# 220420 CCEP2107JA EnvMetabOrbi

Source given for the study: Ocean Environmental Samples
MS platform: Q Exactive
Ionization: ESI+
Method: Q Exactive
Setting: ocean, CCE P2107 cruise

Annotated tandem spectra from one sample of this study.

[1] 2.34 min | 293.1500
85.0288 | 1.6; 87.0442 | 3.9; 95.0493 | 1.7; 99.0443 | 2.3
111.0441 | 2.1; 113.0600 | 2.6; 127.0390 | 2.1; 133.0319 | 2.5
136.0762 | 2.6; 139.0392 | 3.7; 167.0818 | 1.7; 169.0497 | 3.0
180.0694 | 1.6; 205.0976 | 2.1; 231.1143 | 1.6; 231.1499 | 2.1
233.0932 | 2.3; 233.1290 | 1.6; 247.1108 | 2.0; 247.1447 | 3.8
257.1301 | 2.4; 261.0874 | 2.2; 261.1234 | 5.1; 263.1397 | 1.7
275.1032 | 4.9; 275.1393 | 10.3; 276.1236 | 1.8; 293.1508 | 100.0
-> Ion formula C15H21N2O4+; adduct and structure open. Estimated probability 0.97.
Assigned peaks: 85.0288 C4H5O2+ | 87.0442 C4H7O2+ | 95.0493 C6H7O+ loss of C9H14N2O3 | 99.0443 C5H7O2+ loss of C10H14N2O2 | 111.0441 C6H7O2+ loss of C9H14N2O2 | 113.0600 C6H9O2+ loss of C9H12N2O2 | 127.0390 C6H7O3+ loss of C9H14N2O | 136.0762 C8H10NO+ loss of C7H11NO3 | 139.0392 C7H7O3+ loss of C8H14N2O | 167.0818 C8H11N2O2+ loss of C7H10O2 | 169.0497 C8H9O4+ loss of C7H12N2 | 180.0694 C12H8N2+• | 205.0976 C11H13N2O2+ loss of C4H8O2 | 231.1499 C14H19N2O+ loss of CH2O3 | 233.0932 C12H13N2O3+ loss of C3H8O | 233.1290 C13H17N2O2+ loss of C2H4O2 | 247.1447 C14H19N2O2+ loss of CH2O2 | 261.1234 C14H17N2O3+ loss of CH4O | 263.1397 C14H19N2O3+ loss of CH2O | 275.1393 C15H19N2O3+ loss of H2O | 276.1236 C15H18NO4+ loss of NH3 | 293.1508 C15H21N2O4+ precursor

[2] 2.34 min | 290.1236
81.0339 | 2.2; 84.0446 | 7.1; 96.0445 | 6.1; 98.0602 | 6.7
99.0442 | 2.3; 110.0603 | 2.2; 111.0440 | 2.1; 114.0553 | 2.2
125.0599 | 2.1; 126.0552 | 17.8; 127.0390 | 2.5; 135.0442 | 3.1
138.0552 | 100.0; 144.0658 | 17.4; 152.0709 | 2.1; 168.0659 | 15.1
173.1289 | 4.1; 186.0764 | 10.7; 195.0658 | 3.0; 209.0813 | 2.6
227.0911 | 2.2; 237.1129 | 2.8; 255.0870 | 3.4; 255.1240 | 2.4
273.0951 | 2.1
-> Ion formula C12H20NO7+; adduct and structure open. Estimated probability 1.00.
Assigned peaks: 84.0446 C4H6NO+ | 96.0445 C5H6NO+ loss of C7H14O6 | 98.0602 C5H8NO+ loss of C7H12O6 | 126.0552 C6H8NO2+ loss of C6H12O5 | 138.0552 C7H8NO2+ loss of C5H12O5 | 144.0658 C6H10NO3+ loss of C6H10O4 | 168.0659 C8H10NO3+ loss of C4H10O4 | 186.0764 C8H12NO4+ loss of C4H8O3

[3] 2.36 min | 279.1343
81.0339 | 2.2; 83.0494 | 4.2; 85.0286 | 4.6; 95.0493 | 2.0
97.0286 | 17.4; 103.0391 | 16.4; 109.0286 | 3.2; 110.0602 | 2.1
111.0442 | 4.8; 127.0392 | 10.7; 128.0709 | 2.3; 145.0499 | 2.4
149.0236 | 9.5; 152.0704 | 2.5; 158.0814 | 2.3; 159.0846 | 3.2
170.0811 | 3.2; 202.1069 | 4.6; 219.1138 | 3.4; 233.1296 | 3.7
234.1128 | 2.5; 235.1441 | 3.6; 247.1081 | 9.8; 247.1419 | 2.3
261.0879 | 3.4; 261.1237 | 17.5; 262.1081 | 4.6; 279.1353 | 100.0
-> Level 4: C14H19N2O4+.
Assigned peaks: 81.0339 C5H5O+ loss of C9H14N2O3 | 83.0494 C5H7O+ loss of C9H12N2O3 | 85.0286 C4H5O2+ loss of C10H14N2O2 | 95.0493 C6H7O+ loss of C8H12N2O3 | 97.0286 C5H5O2+ loss of C9H14N2O2 | 103.0391 C4H7O3+ loss of C10H12N2O | 109.0286 C6H5O2+ loss of C8H14N2O2 | 110.0602 C6H8NO+ loss of C8H11NO3 | 111.0442 C6H7O2+ loss of C8H12N2O2 | 127.0392 C6H7O3+ loss of C8H12N2O | 128.0709 C6H10NO2+ loss of C8H9NO2 | 145.0499 C6H9O4+ loss of C8H10N2 | 149.0236 C8H5O3+ loss of C6H14N2O | 152.0704 C8H10NO2+ loss of C6H9NO2 | 158.0814 C7H12NO3+ loss of C7H7NO | 170.0811 C8H12NO3+ loss of C6H7NO | 202.1069 C9H16NO4+ loss of C5H3N | 219.1138 C12H15N2O2+ loss of C2H4O2 | 233.1296 C13H17N2O2+ loss of CH2O2 | 234.1128 C13H16NO3+ loss of CH3NO | 235.1441 C13H19N2O2+ loss of CO2 | 247.1081 C13H15N2O3+ loss of CH4O | 261.1237 C14H17N2O3+ loss of H2O | 262.1081 C14H16NO4+ loss of NH3 | 279.1353 C14H19N2O4+ precursor

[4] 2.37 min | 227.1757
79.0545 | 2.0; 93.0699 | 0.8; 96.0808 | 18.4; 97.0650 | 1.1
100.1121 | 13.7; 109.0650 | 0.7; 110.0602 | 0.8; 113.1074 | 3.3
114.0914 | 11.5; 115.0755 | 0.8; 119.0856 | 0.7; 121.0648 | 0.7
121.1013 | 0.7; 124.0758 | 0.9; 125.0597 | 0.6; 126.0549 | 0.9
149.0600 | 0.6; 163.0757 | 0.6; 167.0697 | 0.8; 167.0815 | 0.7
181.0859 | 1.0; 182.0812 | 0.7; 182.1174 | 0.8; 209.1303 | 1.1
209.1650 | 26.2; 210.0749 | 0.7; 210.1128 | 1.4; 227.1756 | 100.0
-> Ion formula C12H23N2O2+; adduct and structure open. Estimated probability 0.99.
Assigned peaks: 79.0545 C6H7+ loss of C6H16N2O2 | 96.0808 C6H10N+ loss of C6H13NO2 | 97.0650 C6H9O+ loss of C6H14N2O | 100.1121 C6H14N+ loss of C6H9NO2 | 113.1074 C6H13N2+ loss of C6H10O2 | 114.0914 C6H12NO+ loss of C6H11NO | 209.1650 C12H21N2O+ loss of H2O | 227.1756 C12H23N2O2+ precursor

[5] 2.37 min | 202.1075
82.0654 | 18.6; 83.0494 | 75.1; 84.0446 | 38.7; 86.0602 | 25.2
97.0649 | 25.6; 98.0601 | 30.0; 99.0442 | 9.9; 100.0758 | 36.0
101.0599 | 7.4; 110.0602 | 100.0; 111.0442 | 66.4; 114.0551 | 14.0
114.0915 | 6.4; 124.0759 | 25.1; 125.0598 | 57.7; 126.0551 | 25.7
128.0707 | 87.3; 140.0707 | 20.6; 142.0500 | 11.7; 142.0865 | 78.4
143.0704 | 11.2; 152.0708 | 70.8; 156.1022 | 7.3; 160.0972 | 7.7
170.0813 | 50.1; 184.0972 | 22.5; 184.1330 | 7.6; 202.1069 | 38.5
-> Ion formula C9H16NO4+; adduct and structure open. Possibly formed in the source. Estimated probability 1.00.
Assigned peaks: 82.0654 C5H8N+ loss of C4H8O4 | 83.0494 C5H7O+ loss of C4H9NO3 | 84.0446 C4H6NO+ loss of C5H10O3 | 86.0602 C4H8NO+ loss of C5H8O3 | 97.0649 C6H9O+ loss of C3H7NO3 | 98.0601 C5H8NO+ loss of C4H8O3 | 99.0442 C5H7O2+ loss of C4H9NO2 | 100.0758 C5H10NO+ loss of C4H6O3 | 101.0599 C5H9O2+ loss of C4H7NO2 | 110.0602 C6H8NO+ loss of C3H8O3 | 111.0442 C6H7O2+ loss of C3H9NO2 | 114.0551 C5H8NO2+ loss of C4H8O2 | 114.0915 C6H12NO+ loss of C3H4O3 | 124.0759 C7H10NO+ loss of C2H6O3 | 125.0598 C7H9O2+ loss of C2H7NO2 | 126.0551 C6H8NO2+ loss of C3H8O2 | 128.0707 C6H10NO2+ loss of C3H6O2 | 140.0707 C7H10NO2+ loss of C2H6O2 | 142.0500 C6H8NO3+ loss of C3H8O | 142.0865 C7H12NO2+ loss of C2H4O2 | 143.0704 C7H11O3+ loss of C2H5NO | 152.0708 C8H10NO2+ loss of CH6O2 | 156.1022 C8H14NO2+ loss of CH2O2 | 160.0972 C7H14NO3+ loss of C2H2O | 170.0813 C8H12NO3+ loss of CH4O | 184.0972 C9H14NO3+ loss of H2O | 202.1069 C9H16NO4+ precursor

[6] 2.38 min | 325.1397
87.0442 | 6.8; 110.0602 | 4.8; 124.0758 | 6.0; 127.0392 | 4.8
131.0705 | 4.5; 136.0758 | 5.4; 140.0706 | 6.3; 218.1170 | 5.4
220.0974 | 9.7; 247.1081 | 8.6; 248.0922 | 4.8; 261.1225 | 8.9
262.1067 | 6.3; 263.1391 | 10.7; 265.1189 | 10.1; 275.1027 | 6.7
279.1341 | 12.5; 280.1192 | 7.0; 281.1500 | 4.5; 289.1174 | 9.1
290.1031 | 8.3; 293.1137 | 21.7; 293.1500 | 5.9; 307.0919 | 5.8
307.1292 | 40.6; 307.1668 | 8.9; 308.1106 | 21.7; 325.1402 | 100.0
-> Ion formula C15H21N2O6+; adduct and structure open. Estimated probability 0.99.
Assigned peaks: 87.0442 C4H7O2+ | 110.0602 C6H8NO+ | 124.0758 C7H10NO+ | 127.0392 C6H7O3+ loss of C9H14N2O3 | 131.0705 C6H11O3+ loss of C9H10N2O3 | 136.0758 C8H10NO+ loss of C7H11NO5 | 140.0706 C7H10NO2+ loss of C8H11NO4 | 218.1170 C13H16NO2+ loss of C2H5NO4 | 220.0974 C12H14NO3+ loss of C3H7NO3 | 247.1081 C13H15N2O3+ loss of C2H6O3 | 248.0922 C13H14NO4+ loss of C2H7NO2 | 263.1391 C14H19N2O3+ loss of CH2O3 | 265.1189 C13H17N2O4+ loss of C2H4O2 | 275.1027 C14H15N2O4+ loss of CH6O2 | 279.1341 C14H19N2O4+ loss of CH2O2 | 280.1192 C14H18NO5+ loss of CH3NO | 281.1500 C14H21N2O4+ loss of CO2 | 290.1031 C15H16NO5+ loss of H2O + NH3 | 293.1137 C14H17N2O5+ loss of CH4O | 307.1292 C15H19N2O5+ loss of H2O | 325.1402 C15H21N2O6+ precursor

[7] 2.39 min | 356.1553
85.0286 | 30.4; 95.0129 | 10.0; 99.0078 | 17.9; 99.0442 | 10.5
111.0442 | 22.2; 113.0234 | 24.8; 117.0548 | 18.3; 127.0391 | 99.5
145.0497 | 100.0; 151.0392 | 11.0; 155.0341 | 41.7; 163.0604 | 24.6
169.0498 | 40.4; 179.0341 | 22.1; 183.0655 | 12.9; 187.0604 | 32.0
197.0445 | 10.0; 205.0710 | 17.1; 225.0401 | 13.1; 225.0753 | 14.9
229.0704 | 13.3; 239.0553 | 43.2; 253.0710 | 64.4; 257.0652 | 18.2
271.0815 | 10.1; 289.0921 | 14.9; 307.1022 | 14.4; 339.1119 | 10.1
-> Likely formula C13H22O10 ([M+NH4]+, ion C13H26NO10+). Estimated probability 0.92.
Assigned peaks: 85.0286 C4H5O2+ | 95.0129 C5H3O2+ | 99.0078 C4H3O3+ | 99.0442 C5H7O2+ | 111.0442 C6H7O2+ | 113.0234 C5H5O3+ | 117.0548 C5H9O3+ | 127.0391 C6H7O3+ | 145.0497 C6H9O4+ | 151.0392 C8H7O3+ | 155.0341 C7H7O4+ | 163.0604 C6H11O5+ loss of C7H15NO5 | 169.0498 C8H9O4+ loss of C5H17NO6 | 179.0341 C9H7O4+ loss of C4H19NO6 | 183.0655 C9H11O4+ loss of C4H15NO6 | 187.0604 C8H11O5+ loss of C5H15NO5 | 205.0710 C8H13O6+ loss of C5H13NO4 | 225.0401 C10H9O6+ loss of C3H17NO4 | 225.0753 C11H13O5+ loss of C2H13NO5 | 229.0704 C10H13O6+ loss of C3H13NO4 | 239.0553 C11H11O6+ loss of C2H15NO4 | 253.0710 C12H13O6+ loss of CH13NO4 | 257.0652 C11H13O7+ loss of C2H13NO3 | 271.0815 C12H15O7+ loss of CH11NO3 | 289.0921 C12H17O8+ loss of CH9NO2 | 307.1022 C12H19O9+ loss of CH7NO

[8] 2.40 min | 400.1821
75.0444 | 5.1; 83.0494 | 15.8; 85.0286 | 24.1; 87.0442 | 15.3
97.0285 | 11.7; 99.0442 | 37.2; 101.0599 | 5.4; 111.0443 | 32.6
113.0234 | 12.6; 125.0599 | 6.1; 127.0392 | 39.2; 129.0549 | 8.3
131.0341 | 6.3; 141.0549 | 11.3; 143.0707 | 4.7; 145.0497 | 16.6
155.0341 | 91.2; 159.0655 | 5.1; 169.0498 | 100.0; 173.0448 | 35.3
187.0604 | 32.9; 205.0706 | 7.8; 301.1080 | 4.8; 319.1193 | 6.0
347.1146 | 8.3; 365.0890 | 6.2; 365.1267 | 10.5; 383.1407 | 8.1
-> Likely formula C15H26O11 ([M+NH4]+, ion C15H30NO11+). Class: Organooxygen compounds. Estimated probability 0.99.
Assigned peaks: 75.0444 C3H7O2+ | 83.0494 C5H7O+ | 85.0286 C4H5O2+ | 87.0442 C4H7O2+ | 97.0285 C5H5O2+ | 99.0442 C5H7O2+ | 101.0599 C5H9O2+ | 111.0443 C6H7O2+ | 113.0234 C5H5O3+ | 125.0599 C7H9O2+ | 127.0392 C6H7O3+ | 129.0549 C6H9O3+ | 131.0341 C5H7O4+ | 141.0549 C7H9O3+ | 143.0707 C7H11O3+ | 145.0497 C6H9O4+ | 155.0341 C7H7O4+ | 159.0655 C7H11O4+ | 169.0498 C8H9O4+ | 173.0448 C7H9O5+ | 187.0604 C8H11O5+ | 205.0706 C8H13O6+ loss of C7H17NO5
